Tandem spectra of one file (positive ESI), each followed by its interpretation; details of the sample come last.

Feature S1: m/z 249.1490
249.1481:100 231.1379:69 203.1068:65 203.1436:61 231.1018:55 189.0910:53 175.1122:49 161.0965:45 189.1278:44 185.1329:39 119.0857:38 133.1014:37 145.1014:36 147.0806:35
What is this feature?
C15H21O3+; most likely C15H20O3 as [M+H]+. No structure assigned. Class: Prenol lipids. Retention time: 30 s.
Annotated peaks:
- 119.0857: C9H11+ (C6H10O3 lost)
- 133.1014: C10H13+ (C5H8O3 lost)
- 145.1014: C11H13+ (C4H8O3 lost)
- 147.0806: C10H11O+ (C5H10O2 lost)
- 161.0965: C11H13O+ (C4H8O2 lost)
- 175.1122: C12H15O+ (C3H6O2 lost)
- 185.1329: C14H17+ (CH2O2 + H2O lost)
- 189.0910: C12H13O2+ (C3H8O lost)
- 189.1278: C13H17O+ (C2H4O2 lost)
- 203.1068: C13H15O2+ (C2H6O lost)
- 203.1436: C14H19O+ (CH2O2 lost)
- 231.1379: C15H19O2+ (H2O lost)
- 249.1481: C15H21O3+ precursor

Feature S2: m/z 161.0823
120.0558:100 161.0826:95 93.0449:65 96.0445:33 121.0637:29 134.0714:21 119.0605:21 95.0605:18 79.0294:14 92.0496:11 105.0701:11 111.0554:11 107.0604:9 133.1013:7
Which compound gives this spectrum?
The ion is C8H9N4+. Retention time: 28 s.
Annotated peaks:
- 79.0294: C4H3N2+ (C4H6N2 lost)
- 92.0496: C6H6N+ (C2H3N3 lost)
- 93.0449: C5H5N2+ (C3H4N2 lost)
- 95.0605: C5H7N2+ (C3H2N2 lost)
- 107.0604: C6H7N2+ (C2H2N2 lost)
- 119.0605: C7H7N2+ (CH2N2 lost)
- 120.0558: C6H6N3+ (C2H3N lost)
- 121.0637: C6H7N3+•
- 134.0714: C7H8N3+ (HCN lost)
- 161.0826: C8H9N4+ precursor

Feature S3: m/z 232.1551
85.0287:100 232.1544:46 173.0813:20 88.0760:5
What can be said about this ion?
acylcarnitine; CAR 4:0; C11H21NO4; [M+H]+. Retention time: 42 s.
Annotated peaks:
- 85.0287: C4H5O2+ (C7H17NO2 lost)
- 88.0760: C4H10NO+ (C7H12O3 lost)
- 173.0813: C8H13O4+ (C3H9N lost)
- 232.1544: C11H22NO4+ precursor

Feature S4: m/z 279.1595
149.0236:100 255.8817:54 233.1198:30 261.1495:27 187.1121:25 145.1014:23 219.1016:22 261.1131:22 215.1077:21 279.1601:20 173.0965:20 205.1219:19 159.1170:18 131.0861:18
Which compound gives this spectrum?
C16H23O4+; most likely C16H22O4 as [M+H]+. No structure assigned. Retention time: 29 s.
Annotated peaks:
- 131.0861: C10H11+ (C6H12O4 lost)
- 145.1014: C11H13+ (C5H10O4 lost)
- 149.0236: C8H5O3+ (C8H18O lost)
- 159.1170: C12H15+ (C4H8O4 lost)
- 173.0965: C12H13O+ (C4H10O3 lost)
- 187.1121: C13H15O+ (C3H8O3 lost)
- 205.1219: C13H17O2+ (C3H6O2 lost)
- 215.1077: C14H15O2+ (C2H8O2 lost)
- 219.1016: C13H15O3+ (C3H8O lost)
- 261.1495: C16H21O3+ (H2O lost)
- 279.1601: C16H23O4+ precursor
Candidates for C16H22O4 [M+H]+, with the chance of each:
- Dibutyl phthalate, CCCCOC(=O)c1ccccc1C(=O)OCCCC, p=0.16
- Octyl hydrogen phthalate, CCCCCCCCOC(=O)c1ccccc1C(=O)O, p=0.05
- MEHP, CCCCC(CC)COC(=O)c1ccccc1C(=O)O, p=0.04
- Alpiniaterpene A, C=C1CCC(C(C)C(=O)O)C2C=C(C(=O)OC)CCC12, p=0.03
- Diisobutyl phthalate, CC(C)COC(=O)c1ccccc1C(=O)OCC(C)C, p=0.03
- other, p=0.69

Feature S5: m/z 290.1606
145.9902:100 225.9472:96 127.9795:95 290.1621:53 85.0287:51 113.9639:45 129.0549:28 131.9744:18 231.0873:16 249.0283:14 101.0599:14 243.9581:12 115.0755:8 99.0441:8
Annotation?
[M+H]+ of CAR 6:1;O2, C13H23NO6 (rule-based lipid annotation). The places of the oxygens and of any double bond are not determined. Retention time: 43 s.
Annotated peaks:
- 85.0287: C4H5O2+
- 99.0441: C5H7O2+ (C8H17NO4 lost)
- 101.0599: C5H9O2+ (C8H15NO4 lost)
- 115.0755: C6H11O2+ (C7H13NO4 lost)
- 129.0549: C6H9O3+ (C7H15NO3 lost)
- 231.0873: C10H15O6+ (C3H9N lost)
- 290.1621: C13H24NO6+ precursor

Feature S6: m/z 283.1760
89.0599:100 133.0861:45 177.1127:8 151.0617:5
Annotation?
Level 2: Hexaethylene glycol | C12H26O7 | [M+H]+ | OCCOCCOCCOCCOCCOCCO. Class: Organic oxygen compounds / Organooxygen compounds. Retention time: 39 s.
Annotated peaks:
- 89.0599: C4H9O2+ (*CCOCCO)
- 133.0861: C6H13O3+ (*CCOCCOCCO)
- 177.1127: C8H17O4+ (*CCOCCOCCOCCO)

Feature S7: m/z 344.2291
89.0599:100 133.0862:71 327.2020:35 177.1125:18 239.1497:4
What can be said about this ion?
heptaethylene glycol, OCCOCCOCCOCCOCCOCCOCCO or a close isomer (C14H30O8, [M+NH4]+). Class: Organooxygen compounds. Retention time: 42 s.
Annotated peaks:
- 89.0599: C4H9O2+
- 133.0862: C6H13O3+
- 177.1125: C8H17O4+ (C6H17NO4 lost)
- 239.1497: C10H23O6+ (C4H11NO2 lost)
- 327.2020: C14H31O8+ (NH3 lost)
Candidates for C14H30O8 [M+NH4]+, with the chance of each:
- heptaethylene glycol, OCCOCCOCCOCCOCCOCCOCCO, p=0.48
- other, p=0.52

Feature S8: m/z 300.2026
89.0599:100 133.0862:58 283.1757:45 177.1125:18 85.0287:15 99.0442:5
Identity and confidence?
Hexaethylene glycol, OCCOCCOCCOCCOCCOCCO or a close isomer (C12H26O7, [M+NH4]+). Class: Organooxygen compounds. Retention time: 40 s.
Annotated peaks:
- 85.0287: C4H5O2+
- 89.0599: C4H9O2+
- 99.0442: C5H7O2+
- 133.0862: C6H13O3+ (C6H17NO4 lost)
- 283.1757: C12H27O7+ (NH3 lost)
Candidates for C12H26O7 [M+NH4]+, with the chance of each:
- Hexaethylene glycol, OCCOCCOCCOCCOCCOCCO, p=0.46
- other, p=0.54

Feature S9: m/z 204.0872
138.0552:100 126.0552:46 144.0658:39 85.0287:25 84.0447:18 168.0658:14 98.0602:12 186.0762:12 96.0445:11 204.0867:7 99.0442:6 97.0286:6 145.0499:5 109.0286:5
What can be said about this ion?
The ion is C8H14NO5+. Class: Organooxygen compounds. May be an in-source fragment. Retention time: 52 s.
Annotated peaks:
- 84.0447: C4H6NO+ (C4H8O4 lost)
- 85.0287: C4H5O2+ (C4H9NO3 lost)
- 96.0445: C5H6NO+ (C3H8O4 lost)
- 97.0286: C5H5O2+ (C3H9NO3 lost)
- 98.0602: C5H8NO+ (C3H6O4 lost)
- 99.0442: C5H7O2+ (C3H7NO3 lost)
- 109.0286: C6H5O2+ (C2H9NO3 lost)
- 126.0552: C6H8NO2+ (C2H6O3 lost)
- 138.0552: C7H8NO2+ (CH6O3 lost)
- 144.0658: C6H10NO3+ (C2H4O2 lost)
- 145.0499: C6H9O4+ (C2H5NO lost)
- 168.0658: C8H10NO3+ (2 H2O lost)
- 186.0762: C8H12NO4+ (H2O lost)
- 204.0867: C8H14NO5+ precursor

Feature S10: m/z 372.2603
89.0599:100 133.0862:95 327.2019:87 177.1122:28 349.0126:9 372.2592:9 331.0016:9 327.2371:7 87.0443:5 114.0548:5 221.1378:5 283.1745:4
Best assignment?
C16H38NO8+; most likely C16H34O8 as [M+NH4]+. No structure assigned. Class: Organooxygen compounds. Retention time: 45 s.
Annotated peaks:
- 87.0443: C4H7O2+
- 89.0599: C4H9O2+
- 133.0862: C6H13O3+
- 177.1122: C8H17O4+ (C8H21NO4 lost)
- 327.2019: C14H31O8+ (C2H7N lost)
- 372.2592: C16H38NO8+ precursor
Candidates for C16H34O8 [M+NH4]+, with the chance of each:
- CCOCCOCCOCCOCCOCCOCCOCCO, p=0.20
- other, p=0.80

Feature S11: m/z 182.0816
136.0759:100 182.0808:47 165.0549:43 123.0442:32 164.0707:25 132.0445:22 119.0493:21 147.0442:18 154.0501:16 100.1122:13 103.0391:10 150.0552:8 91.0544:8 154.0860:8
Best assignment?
[M+H]+ of C9H11NO3. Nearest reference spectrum Tyrosine, NC(Cc1ccc(O)cc1)C(=O)O; the fit is partial, so an isomer is as likely. Compound class: Organic acids and derivatives / Carboxylic acids and derivatives. Retention time: 59 s.
Annotated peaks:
- 91.0544: C7H7+ (C2H5NO3 lost)
- 119.0493: C8H7O+ (CH5NO2 lost)
- 123.0442: C7H7O2+ (C2H5NO lost)
- 136.0759: C8H10NO+ (CH2O2 lost)
- 147.0442: C9H7O2+ (H2O + NH3 lost)
- 165.0549: C9H9O3+ (NH3 lost)
- 182.0808: C9H12NO3+ precursor

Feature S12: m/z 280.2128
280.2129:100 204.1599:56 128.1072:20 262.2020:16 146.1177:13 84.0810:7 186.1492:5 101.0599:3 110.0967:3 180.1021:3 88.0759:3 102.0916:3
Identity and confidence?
C13H30NO5+; most likely C13H29NO5 as [M+H]+. No structure assigned. Retention time: 41 s.
Annotated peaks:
- 84.0810: C5H10N+ (C8H20O5 lost)
- 88.0759: C4H10NO+ (C9H20O4 lost)
- 101.0599: C5H9O2+ (C8H21NO3 lost)
- 102.0916: C5H12NO+ (C8H18O4 lost)
- 110.0967: C7H12N+ (C6H18O5 lost)
- 128.1072: C7H14NO+ (C6H16O4 lost)
- 146.1177: C7H16NO2+ (C6H14O3 lost)
- 186.1492: C10H20NO2+ (C3H10O3 lost)
- 204.1599: C10H22NO3+ (C3H8O2 lost)
- 262.2020: C13H28NO4+ (H2O lost)
- 280.2129: C13H30NO5+ precursor

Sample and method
Source given for the study: environmental samples
Mass spectrometer: Q Exactive
Material: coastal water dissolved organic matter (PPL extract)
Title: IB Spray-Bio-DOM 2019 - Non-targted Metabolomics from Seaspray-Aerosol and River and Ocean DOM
